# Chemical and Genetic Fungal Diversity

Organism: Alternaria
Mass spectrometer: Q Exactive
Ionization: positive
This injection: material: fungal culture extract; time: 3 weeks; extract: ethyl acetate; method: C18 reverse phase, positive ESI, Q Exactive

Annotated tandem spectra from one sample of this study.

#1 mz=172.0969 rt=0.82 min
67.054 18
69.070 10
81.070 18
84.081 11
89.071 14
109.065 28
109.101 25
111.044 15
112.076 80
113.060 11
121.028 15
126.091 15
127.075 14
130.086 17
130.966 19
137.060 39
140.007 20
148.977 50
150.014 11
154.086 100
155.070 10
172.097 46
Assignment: The ion is C8H14NO3+.
Assigned peaks: m/z 67.054 C5H7+; m/z 69.070 C5H9+; m/z 81.070 C6H9+ loss of C2H5NO3; m/z 84.081 C5H10N+ loss of C3H4O3; m/z 109.065 C7H9O+ loss of CH5NO2; m/z 111.044 C6H7O2+ loss of C2H7NO; m/z 112.076 C6H10NO+ loss of C2H4O2; m/z 113.060 C6H9O2+ loss of C2H5NO; m/z 126.091 C7H12NO+ loss of CH2O2; m/z 127.075 C7H11O2+ loss of CH3NO; m/z 130.086 C6H12NO2+ loss of C2H2O; m/z 137.060 C8H9O2+ loss of H2O + NH3; m/z 154.086 C8H12NO2+ loss of H2O; m/z 155.070 C8H11O3+ loss of NH3; m/z 172.097 precursor

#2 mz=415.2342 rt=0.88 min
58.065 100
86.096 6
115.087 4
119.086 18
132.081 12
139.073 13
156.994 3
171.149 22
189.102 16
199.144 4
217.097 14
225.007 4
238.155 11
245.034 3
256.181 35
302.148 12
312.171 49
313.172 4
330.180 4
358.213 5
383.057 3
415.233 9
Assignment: Tentative: Tentoxin (C22H30N4O4, [M+H]+), CC(C)CC1NC(=O)C(C)N(C)C(=O)CNC(=O)C(=Cc2ccccc2)N(C)C1=O, or a close isomer. (Carboxylic acids and derivatives).
Assigned peaks: m/z 58.065 C3H8N+; m/z 86.096 C5H12N+; m/z 115.087 C5H11N2O+; m/z 132.081 C9H10N+; m/z 171.149 C9H19N2O+; m/z 189.102 C11H13N2O+; m/z 199.144 C10H19N2O2+; m/z 217.097 C12H13N2O2+; m/z 238.155 C12H20N3O2+; m/z 256.181 C16H22N3+; m/z 312.171 C18H22N3O2+; m/z 330.180 C18H24N3O3+ loss of C4H7NO; m/z 358.213 C20H28N3O3+ loss of C2H3NO; m/z 415.233 precursor

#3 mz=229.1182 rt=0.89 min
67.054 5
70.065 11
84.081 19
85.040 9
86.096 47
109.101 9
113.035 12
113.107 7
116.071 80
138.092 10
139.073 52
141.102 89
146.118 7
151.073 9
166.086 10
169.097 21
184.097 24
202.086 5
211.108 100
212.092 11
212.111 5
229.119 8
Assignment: C10H17N2O4+; most likely C10H16N2O4 as [M+H]+. No structure assigned. Class: Carboxylic acids and derivatives.
Chance of each structure for C10H16N2O4 [M+H]+: CC(C)CC1NC(=O)C(CC(=O)O)NC1=O, p=0.23; none of these, p=0.77
Assigned peaks: m/z 67.054 C5H7+; m/z 70.065 C4H8N+; m/z 84.081 C5H10N+; m/z 85.040 C3H5N2O+; m/z 86.096 C5H12N+; m/z 109.101 C8H13+; m/z 113.035 C4H5N2O2+; m/z 113.107 C6H13N2+; m/z 116.071 C5H10NO2+; m/z 138.092 C8H12NO+ loss of C2H5NO3; m/z 141.102 C7H13N2O+ loss of C3H4O3; m/z 146.118 C7H16NO2+ loss of C3HNO2; m/z 166.086 C9H12NO2+ loss of CH5NO2; m/z 169.097 C8H13N2O2+ loss of C2H4O2; m/z 184.097 C9H14NO3+ loss of CH3NO; m/z 211.108 C10H15N2O3+ loss of H2O; m/z 212.092 C10H14NO4+ loss of NH3; m/z 229.119 precursor
